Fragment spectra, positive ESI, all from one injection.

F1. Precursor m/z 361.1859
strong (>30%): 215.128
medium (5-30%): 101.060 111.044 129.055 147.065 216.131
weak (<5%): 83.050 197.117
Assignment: Likely formula C17H28O8 ([M+H]+, ion C17H29O8+). Class: Carboxylic acids and derivatives. Eluted at 224 s.
Candidates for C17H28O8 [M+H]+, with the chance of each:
- 0.46 CC(C)(COC(=O)CCCCC(=O)O)COC(=O)CCCCC(=O)O
- 0.10 6-[5-(5-carboxypentanoyloxy)pentoxy]-6-oxohexanoic acid, O=C(O)CCCCC(=O)OCCCCCOC(=O)CCCCC(=O)O
- 0.09 6-[3-(5-carboxypentanoyloxy)pentoxy]-6-oxohexanoic acid, CCC(CCOC(=O)CCCCC(=O)O)OC(=O)CCCCC(=O)O
- 0.05 6-[2-(5-carboxypentanoyloxy)pentoxy]-6-oxohexanoic acid, CCCC(COC(=O)CCCCC(=O)O)OC(=O)CCCCC(=O)O
- 0.04 6-[4-(5-carboxypentanoyloxy)pentoxy]-6-oxohexanoic acid, CC(CCCOC(=O)CCCCC(=O)O)OC(=O)CCCCC(=O)O
- 0.26 none of these
Peaks:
- m/z 215.128 C11H19O4+
- m/z 147.065 C6H11O4+
- m/z 129.055 C6H9O3+
- m/z 111.044 C6H7O2+
- m/z 101.060 C5H9O2+

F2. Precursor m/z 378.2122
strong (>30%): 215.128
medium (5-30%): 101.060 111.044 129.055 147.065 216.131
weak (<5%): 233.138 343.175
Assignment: Likely formula C17H28O8 ([M+NH4]+, ion C17H32NO8+). Class: Carboxylic acids and derivatives. Eluted at 225 s.
Candidates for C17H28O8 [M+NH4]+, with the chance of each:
- 0.48 CC(C)(COC(=O)CCCCC(=O)O)COC(=O)CCCCC(=O)O
- 0.11 6-[5-(5-carboxypentanoyloxy)pentoxy]-6-oxohexanoic acid, O=C(O)CCCCC(=O)OCCCCCOC(=O)CCCCC(=O)O
- 0.06 6-[3-(5-carboxypentanoyloxy)pentoxy]-6-oxohexanoic acid, CCC(CCOC(=O)CCCCC(=O)O)OC(=O)CCCCC(=O)O
- 0.05 6-[4-(5-carboxypentanoyloxy)pentoxy]-6-oxohexanoic acid, CC(CCCOC(=O)CCCCC(=O)O)OC(=O)CCCCC(=O)O
- 0.04 6-[2-(5-carboxypentanoyloxy)pentoxy]-6-oxohexanoic acid, CCCC(COC(=O)CCCCC(=O)O)OC(=O)CCCCC(=O)O
- 0.26 none of these
Peaks:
- m/z 215.128 C11H19O4+
- m/z 147.065 C6H11O4+
- m/z 129.055 C6H9O3+
- m/z 111.044 C6H7O2+
- m/z 101.060 C5H9O2+

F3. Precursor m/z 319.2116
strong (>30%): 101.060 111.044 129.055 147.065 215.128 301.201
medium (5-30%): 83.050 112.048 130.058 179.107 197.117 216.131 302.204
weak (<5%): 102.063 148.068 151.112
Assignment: Likely formula C16H30O6 ([M+H]+, ion C16H31O6+). Class: Fatty Acyls. Eluted at 226 s.
Candidates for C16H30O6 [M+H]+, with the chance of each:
- 0.21 bis(3-hydroxy-2,2-dimethylpropyl) hexanedioate, CC(C)(CO)COC(=O)CCCCC(=O)OCC(C)(C)CO
- 0.05 bis(5-hydroxypentyl) hexanedioate, O=C(CCCCC(=O)OCCCCCO)OCCCCCO
- 0.74 none of these
Peaks:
- m/z 301.201 C16H29O5+ (loss of H2O)
- m/z 215.128 C11H19O4+
- m/z 147.065 C6H11O4+
- m/z 129.055 C6H9O3+
- m/z 111.044 C6H7O2+
- m/z 101.060 C5H9O2+
- m/z 83.050 C5H7O+

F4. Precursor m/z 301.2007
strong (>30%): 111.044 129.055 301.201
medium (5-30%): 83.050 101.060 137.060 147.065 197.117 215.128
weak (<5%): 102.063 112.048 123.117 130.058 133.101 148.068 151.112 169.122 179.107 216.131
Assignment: Ion formula C16H29O5+; adduct and structure open. Eluted at 226 s.
Peaks:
- m/z 301.201 C16H29O5+ precursor
- m/z 215.128 C11H19O4+ (loss of C5H10O)
- m/z 197.117 C11H17O3+
- m/z 151.112 C10H15O+
- m/z 147.065 C6H11O4+
- m/z 137.060 C8H9O2+
- m/z 129.055 C6H9O3+
- m/z 111.044 C6H7O2+
- m/z 101.060 C5H9O2+
- m/z 83.050 C5H7O+

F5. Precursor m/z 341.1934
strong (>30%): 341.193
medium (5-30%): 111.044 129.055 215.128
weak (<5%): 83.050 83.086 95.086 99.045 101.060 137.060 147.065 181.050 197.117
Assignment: Likely formula C16H30O6 ([M+Na]+, ion C16H30NaO6+). Another ion of the same compound would help confirm this. Eluted at 226 s.
Peaks:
- m/z 341.193 C16H30NaO6+ precursor
- m/z 215.128 C11H19O4+
- m/z 147.065 C6H11O4+
- m/z 129.055 C6H9O3+
- m/z 111.044 C6H7O2+
- m/z 101.060 C5H9O2+
- m/z 83.050 C5H7O+

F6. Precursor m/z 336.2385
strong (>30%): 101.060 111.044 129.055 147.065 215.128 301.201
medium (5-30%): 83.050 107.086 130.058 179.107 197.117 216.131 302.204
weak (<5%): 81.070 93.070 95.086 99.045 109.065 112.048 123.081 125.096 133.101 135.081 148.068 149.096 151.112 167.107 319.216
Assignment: Likely formula C16H30O6 ([M+NH4]+, ion C16H34NO6+). Class: Fatty Acyls. Eluted at 227 s.
Candidates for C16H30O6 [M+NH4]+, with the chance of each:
- 0.09 bis(5-hydroxypentyl) hexanedioate, O=C(CCCCC(=O)OCCCCCO)OCCCCCO
- 0.07 bis(3-hydroxy-2,2-dimethylpropyl) hexanedioate, CC(C)(CO)COC(=O)CCCCC(=O)OCC(C)(C)CO
- 0.03 bis(4-hydroxy-2-methylbutan-2-yl) hexanedioate, CC(C)(CCO)OC(=O)CCCCC(=O)OC(C)(C)CCO
- 0.81 none of these
Peaks:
- m/z 301.201 C16H29O5+ (loss of H2O + NH3)
- m/z 179.107 C11H15O2+
- m/z 167.107 C10H15O2+
- m/z 147.065 C6H11O4+
- m/z 129.055 C6H9O3+
- m/z 111.044 C6H7O2+
- m/z 107.086 C8H11+
- m/z 101.060 C5H9O2+
- m/z 95.086 C7H11+
- m/z 83.050 C5H7O+

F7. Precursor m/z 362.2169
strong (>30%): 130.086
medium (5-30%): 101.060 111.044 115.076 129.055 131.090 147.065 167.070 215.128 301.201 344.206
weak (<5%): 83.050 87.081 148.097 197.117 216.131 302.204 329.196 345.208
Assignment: Likely formula C17H31NO7 ([M+H]+, ion C17H32NO7+). Eluted at 230 s.
Peaks:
- m/z 344.206 C17H30NO6+ (loss of H2O)
- m/z 301.201 C16H29O5+ (loss of CH3NO2)
- m/z 215.128 C11H19O4+
- m/z 167.070 C9H11O3+
- m/z 147.065 C6H11O4+
- m/z 130.086 C6H12NO2+
- m/z 129.055 C6H9O3+
- m/z 115.076 C6H11O2+
- m/z 111.044 C6H7O2+
- m/z 101.060 C5H9O2+

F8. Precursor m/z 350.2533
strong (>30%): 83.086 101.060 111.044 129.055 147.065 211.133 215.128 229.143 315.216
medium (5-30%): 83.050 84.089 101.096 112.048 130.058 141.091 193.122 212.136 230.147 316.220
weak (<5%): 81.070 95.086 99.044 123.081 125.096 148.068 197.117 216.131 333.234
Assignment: Likely formula C17H32O6 ([M+NH4]+, ion C17H36NO6+). Class: Fatty Acyls. Eluted at 232 s.
Peaks:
- m/z 315.216 C17H31O5+ (loss of H2O + NH3)
- m/z 147.065 C6H11O4+
- m/z 141.091 C8H13O2+
- m/z 129.055 C6H9O3+
- m/z 111.044 C6H7O2+
- m/z 101.096 C6H13O+
- m/z 101.060 C5H9O2+
- m/z 99.044 C5H7O2+
- m/z 83.086 C6H11+
- m/z 83.050 C5H7O+
- m/z 81.070 C6H9+

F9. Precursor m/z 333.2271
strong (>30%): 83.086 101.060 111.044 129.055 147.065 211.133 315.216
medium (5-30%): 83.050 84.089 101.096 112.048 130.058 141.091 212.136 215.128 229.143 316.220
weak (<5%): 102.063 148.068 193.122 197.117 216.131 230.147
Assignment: Likely formula C17H32O6 ([M+H]+, ion C17H33O6+). Class: Fatty Acyls. Eluted at 232 s.
Peaks:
- m/z 315.216 C17H31O5+ (loss of H2O)
- m/z 229.143 C12H21O4+
- m/z 215.128 C11H19O4+
- m/z 147.065 C6H11O4+
- m/z 141.091 C8H13O2+
- m/z 129.055 C6H9O3+
- m/z 111.044 C6H7O2+
- m/z 101.096 C6H13O+
- m/z 101.060 C5H9O2+
- m/z 83.086 C6H11+
- m/z 83.050 C5H7O+

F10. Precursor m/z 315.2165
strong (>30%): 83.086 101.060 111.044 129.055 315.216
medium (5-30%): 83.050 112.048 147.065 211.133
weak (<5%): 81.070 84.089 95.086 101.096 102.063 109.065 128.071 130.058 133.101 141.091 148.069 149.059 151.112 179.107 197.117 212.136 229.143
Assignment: Ion formula C17H31O5+; adduct and structure open. Class: Fatty Acyls. Eluted at 233 s.
Peaks:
- m/z 315.216 C17H31O5+ precursor
- m/z 229.143 C12H21O4+ (loss of C5H10O)
- m/z 211.133 C12H19O3+
- m/z 197.117 C11H17O3+
- m/z 147.065 C6H11O4+
- m/z 141.091 C8H13O2+
- m/z 129.055 C6H9O3+
- m/z 111.044 C6H7O2+
- m/z 101.096 C6H13O+
- m/z 101.060 C5H9O2+
- m/z 83.086 C6H11+
- m/z 83.050 C5H7O+

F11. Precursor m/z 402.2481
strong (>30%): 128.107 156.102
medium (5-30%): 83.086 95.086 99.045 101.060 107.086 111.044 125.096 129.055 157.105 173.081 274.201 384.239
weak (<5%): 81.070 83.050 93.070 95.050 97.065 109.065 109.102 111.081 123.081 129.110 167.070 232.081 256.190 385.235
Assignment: Tentative composition C20H36NO7+. Eluted at 239 s.
Peaks:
- m/z 384.239 C20H34NO6+ (loss of H2O)
- m/z 274.201 C14H28NO4+
- m/z 173.081 C8H13O4+
- m/z 156.102 C8H14NO2+
- m/z 129.055 C6H9O3+
- m/z 128.107 C7H14NO+
- m/z 111.081 C7H11O+
- m/z 111.044 C6H7O2+
- m/z 109.102 C8H13+
- m/z 109.065 C7H9O+
- m/z 107.086 C8H11+
- m/z 101.060 C5H9O2+
- m/z 99.045 C5H7O2+
- m/z 97.065 C6H9O+
- m/z 95.086 C7H11+
- m/z 95.050 C6H7O+
- m/z 93.070 C7H9+
- m/z 83.086 C6H11+
- m/z 81.070 C6H9+

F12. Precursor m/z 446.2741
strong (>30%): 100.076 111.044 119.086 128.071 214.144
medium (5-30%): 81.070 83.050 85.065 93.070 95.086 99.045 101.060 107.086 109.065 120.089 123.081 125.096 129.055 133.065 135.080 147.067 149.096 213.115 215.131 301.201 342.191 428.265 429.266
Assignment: Tentative composition C22H40NO8+. Another ion of the same compound would help confirm this. Eluted at 242 s.
Peaks:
- m/z 428.265 C22H38NO7+ (loss of H2O)
- m/z 342.191 C17H28NO6+
- m/z 301.201 C16H29O5+
- m/z 215.131 C14H17NO+•
- m/z 214.144 C11H20NO3+
- m/z 213.115 C14H15NO+•
- m/z 149.096 C10H13O+
- m/z 133.065 C9H9O+
- m/z 129.055 C6H9O3+
- m/z 128.071 C6H10NO2+
- m/z 119.086 C9H11+
- m/z 111.044 C6H7O2+
- m/z 109.065 C7H9O+
- m/z 107.086 C8H11+
- m/z 101.060 C5H9O2+
- m/z 100.076 C5H10NO+
- m/z 99.045 C5H7O2+
- m/z 95.086 C7H11+
- m/z 93.070 C7H9+
- m/z 85.065 C5H9O+
- m/z 83.050 C5H7O+
- m/z 81.070 C6H9+

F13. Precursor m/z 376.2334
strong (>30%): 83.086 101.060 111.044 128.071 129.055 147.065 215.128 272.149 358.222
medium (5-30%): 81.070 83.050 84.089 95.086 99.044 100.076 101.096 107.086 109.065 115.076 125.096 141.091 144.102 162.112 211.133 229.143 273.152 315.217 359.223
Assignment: Tentative composition C18H34NO7+. Eluted at 243 s.
Peaks:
- m/z 358.222 C18H32NO6+ (loss of H2O)
- m/z 315.217 C17H31O5+ (loss of CH3NO2)
- m/z 272.149 C13H22NO5+
- m/z 229.143 C12H21O4+
- m/z 215.128 C11H19O4+
- m/z 211.133 C12H19O3+
- m/z 162.112 C7H16NO3+
- m/z 147.065 C6H11O4+
- m/z 144.102 C7H14NO2+
- m/z 141.091 C8H13O2+
- m/z 129.055 C6H9O3+
- m/z 128.071 C6H10NO2+
- m/z 115.076 C6H11O2+
- m/z 111.044 C6H7O2+
- m/z 109.065 C7H9O+
- m/z 107.086 C8H11+
- m/z 101.096 C6H13O+
- m/z 101.060 C5H9O2+
- m/z 100.076 C5H10NO+
- m/z 99.044 C5H7O2+
- m/z 95.086 C7H11+
- m/z 83.086 C6H11+
- m/z 83.050 C5H7O+
- m/z 81.070 C6H9+

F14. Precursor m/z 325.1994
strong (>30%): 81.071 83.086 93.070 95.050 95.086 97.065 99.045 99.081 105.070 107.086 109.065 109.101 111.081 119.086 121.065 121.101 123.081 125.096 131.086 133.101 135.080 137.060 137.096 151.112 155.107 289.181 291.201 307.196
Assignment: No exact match. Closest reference: FA 18:2;O3 ([M+H-2H2O]+ 293.2111), shifted by +31.9898 (+O2). Ion formula C18H29O5+. The link is tentative. Eluted at 252 s.
Peaks:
- m/z 289.181 C18H25O3+ (loss of 2 H2O)
- m/z 155.107 C9H15O2+
- m/z 151.112 C10H15O+
- m/z 137.096 C9H13O+
- m/z 137.060 C8H9O2+
- m/z 131.086 C10H11+
- m/z 121.101 C9H13+
- m/z 121.065 C8H9O+
- m/z 119.086 C9H11+
- m/z 109.101 C8H13+
- m/z 109.065 C7H9O+
- m/z 107.086 C8H11+
- m/z 105.070 C8H9+
- m/z 99.045 C5H7O2+
- m/z 97.065 C6H9O+
- m/z 95.086 C7H11+
- m/z 95.050 C6H7O+
- m/z 93.070 C7H9+
- m/z 83.086 C6H11+
- m/z 81.071 C6H9+

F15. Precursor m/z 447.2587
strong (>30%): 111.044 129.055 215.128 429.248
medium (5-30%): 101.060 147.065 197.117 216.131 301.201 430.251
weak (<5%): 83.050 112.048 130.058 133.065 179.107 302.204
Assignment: Likely formula C22H38O9 ([M+H]+, ion C22H39O9+). Class: Carboxylic acids and derivatives. Eluted at 267 s.
Peaks:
- m/z 429.248 C22H37O8+ (loss of H2O)
- m/z 301.201 C16H29O5+
- m/z 215.128 C11H19O4+
- m/z 197.117 C11H17O3+
- m/z 147.065 C6H11O4+
- m/z 129.055 C6H9O3+
- m/z 111.044 C6H7O2+
- m/z 101.060 C5H9O2+
- m/z 83.050 C5H7O+

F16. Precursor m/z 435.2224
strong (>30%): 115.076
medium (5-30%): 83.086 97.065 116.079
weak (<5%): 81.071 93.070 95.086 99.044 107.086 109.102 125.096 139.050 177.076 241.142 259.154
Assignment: Ion formula C20H35O10+; adduct and structure open. Another ion of the same compound would help confirm this. Eluted at 269 s.
Peaks:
- m/z 115.076 C6H11O2+
- m/z 97.065 C6H9O+
- m/z 83.086 C6H11+

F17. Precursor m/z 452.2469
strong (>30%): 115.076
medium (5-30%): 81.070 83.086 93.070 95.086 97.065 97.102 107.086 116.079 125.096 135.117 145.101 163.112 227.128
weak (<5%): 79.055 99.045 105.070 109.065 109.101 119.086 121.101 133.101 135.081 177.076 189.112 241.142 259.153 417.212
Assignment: Likely formula C20H34O10 ([M+NH4]+, ion C20H38NO10+). Eluted at 269 s.
Peaks:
- m/z 417.212 C20H33O9+ (loss of H2O + NH3)
- m/z 227.128 C12H19O4+
- m/z 177.076 C7H13O5+
- m/z 163.112 C11H15O+
- m/z 145.101 C11H13+
- m/z 135.117 C10H15+
- m/z 121.101 C9H13+
- m/z 119.086 C9H11+
- m/z 115.076 C6H11O2+
- m/z 109.101 C8H13+
- m/z 107.086 C8H11+
- m/z 97.102 C7H13+
- m/z 97.065 C6H9O+
- m/z 95.086 C7H11+
- m/z 93.070 C7H9+
- m/z 83.086 C6H11+
- m/z 81.070 C6H9+

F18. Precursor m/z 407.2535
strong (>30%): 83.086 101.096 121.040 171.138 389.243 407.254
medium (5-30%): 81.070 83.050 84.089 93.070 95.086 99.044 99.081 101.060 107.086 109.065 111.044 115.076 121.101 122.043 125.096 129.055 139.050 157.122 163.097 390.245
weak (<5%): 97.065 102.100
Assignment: C22H35N2O5+ fits the precursor and fragments; [M+H]+ of C22H34N2O5. Structure not assigned. Eluted at 274 s.
Peaks:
- m/z 407.254 C22H35N2O5+ precursor
- m/z 389.243 C22H33N2O4+ (loss of H2O)
- m/z 171.138 C10H19O2+
- m/z 163.097 C7H15O4+
- m/z 157.122 C9H17O2+
- m/z 139.050 C6H7N2O2+
- m/z 129.055 C6H9O3+
- m/z 121.101 C9H13+
- m/z 121.040 C6H5N2O+
- m/z 115.076 C6H11O2+
- m/z 111.044 C6H7O2+
- m/z 109.065 C7H9O+
- m/z 107.086 C8H11+
- m/z 101.096 C6H13O+
- m/z 101.060 C5H9O2+
- m/z 99.081 C6H11O+
- m/z 99.044 C5H7O2+
- m/z 97.065 C6H9O+
- m/z 95.086 C7H11+
- m/z 93.070 C7H9+
- m/z 83.086 C6H11+
- m/z 83.050 C5H7O+
- m/z 81.070 C6H9+

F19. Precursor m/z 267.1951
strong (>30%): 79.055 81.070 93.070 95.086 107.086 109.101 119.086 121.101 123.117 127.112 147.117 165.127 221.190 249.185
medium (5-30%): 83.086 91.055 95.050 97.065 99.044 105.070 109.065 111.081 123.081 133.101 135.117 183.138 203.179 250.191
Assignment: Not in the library, but it fragments like b-Caryophyllene oxide (C=C1CCC2OC2(C)CCC2C1CC2(C)C) offset by +46.0055 = +CH2O2. That gives C16H26O3 ([M+H]+). The scaffold is a hypothesis. Eluted at 274 s.
Peaks:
- m/z 249.185 C16H25O2+ (loss of H2O)
- m/z 221.190 C15H25O+ (loss of CH2O2)
- m/z 203.179 C15H23+ (loss of CH2O2 + H2O)
- m/z 183.138 C11H19O2+ (loss of C5H8O)
- m/z 165.127 C11H17O+
- m/z 147.117 C11H15+
- m/z 135.117 C10H15+
- m/z 123.117 C9H15+
- m/z 121.101 C9H13+
- m/z 119.086 C9H11+
- m/z 111.081 C7H11O+
- m/z 109.101 C8H13+
- m/z 109.065 C7H9O+
- m/z 107.086 C8H11+
- m/z 105.070 C8H9+
- m/z 97.065 C6H9O+
- m/z 95.086 C7H11+
- m/z 95.050 C6H7O+
- m/z 93.070 C7H9+
- m/z 91.055 C7H7+
- m/z 83.086 C6H11+
- m/z 81.070 C6H9+
- m/z 79.055 C6H7+

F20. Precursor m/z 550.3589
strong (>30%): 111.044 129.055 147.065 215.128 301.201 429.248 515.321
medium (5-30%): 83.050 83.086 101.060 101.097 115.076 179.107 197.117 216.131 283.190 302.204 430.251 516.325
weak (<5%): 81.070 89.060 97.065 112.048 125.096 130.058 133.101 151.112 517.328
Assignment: Likely formula C27H48O10 ([M+NH4]+, ion C27H52NO10+). Eluted at 300 s.
Peaks:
- m/z 515.321 C27H47O9+ (loss of H2O + NH3)
- m/z 301.201 C16H29O5+
- m/z 283.190 C16H27O4+
- m/z 215.128 C11H19O4+
- m/z 197.117 C11H17O3+
- m/z 179.107 C11H15O2+
- m/z 147.065 C6H11O4+
- m/z 129.055 C6H9O3+
- m/z 115.076 C6H11O2+
- m/z 111.044 C6H7O2+
- m/z 101.097 C6H13O+
- m/z 101.060 C5H9O2+
- m/z 83.086 C6H11+
- m/z 83.050 C5H7O+

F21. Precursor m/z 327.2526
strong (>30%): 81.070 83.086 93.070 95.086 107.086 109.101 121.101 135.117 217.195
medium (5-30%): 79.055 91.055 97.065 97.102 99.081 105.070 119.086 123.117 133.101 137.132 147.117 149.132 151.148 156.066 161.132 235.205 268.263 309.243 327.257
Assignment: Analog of MG 18:2; mass difference -28.0313, -C2H4. Formula C19H34O4, [M+H]+. Most simply C2H4 fewer (chain two carbons shorter), position undetermined. The formula is firmer than the structure. Eluted at 302 s.
Peaks:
- m/z 327.257 C19H35O4+ precursor
- m/z 309.243 C19H33O3+ (loss of H2O)
- m/z 235.205 C16H27O+ (loss of C3H8O3)
- m/z 217.195 C16H25+
- m/z 161.132 C12H17+
- m/z 151.148 C11H19+
- m/z 149.132 C11H17+
- m/z 147.117 C11H15+
- m/z 137.132 C10H17+
- m/z 135.117 C10H15+
- m/z 123.117 C9H15+
- m/z 121.101 C9H13+
- m/z 119.086 C9H11+
- m/z 109.101 C8H13+
- m/z 107.086 C8H11+
- m/z 105.070 C8H9+
- m/z 99.081 C6H11O+
- m/z 97.102 C7H13+
- m/z 97.065 C6H9O+
- m/z 95.086 C7H11+
- m/z 93.070 C7H9+
- m/z 91.055 C7H7+
- m/z 83.086 C6H11+
- m/z 81.070 C6H9+
- m/z 79.055 C6H7+

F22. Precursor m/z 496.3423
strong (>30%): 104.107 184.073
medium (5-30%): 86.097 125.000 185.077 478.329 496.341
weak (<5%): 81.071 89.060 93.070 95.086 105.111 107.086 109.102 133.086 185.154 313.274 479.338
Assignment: Ion formula C24H51NO7P+; adduct and structure open. Class: Glycerophospholipids. Eluted at 311 s.
Peaks:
- m/z 496.341 C24H51NO7P+ precursor
- m/z 478.329 C24H49NO6P+ (loss of H2O)
- m/z 184.073 C5H15NO4P+
- m/z 125.000 C2H6O4P+
- m/z 104.107 C5H14NO+
- m/z 86.097 C5H12N+

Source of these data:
Listed for the study as a whole: Homo sapiens, environmental samples
Instrument: Orbitrap (Q-Exactive)
Preparation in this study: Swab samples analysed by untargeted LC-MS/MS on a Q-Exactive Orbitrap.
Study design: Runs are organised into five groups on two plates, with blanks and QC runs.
Material: swab
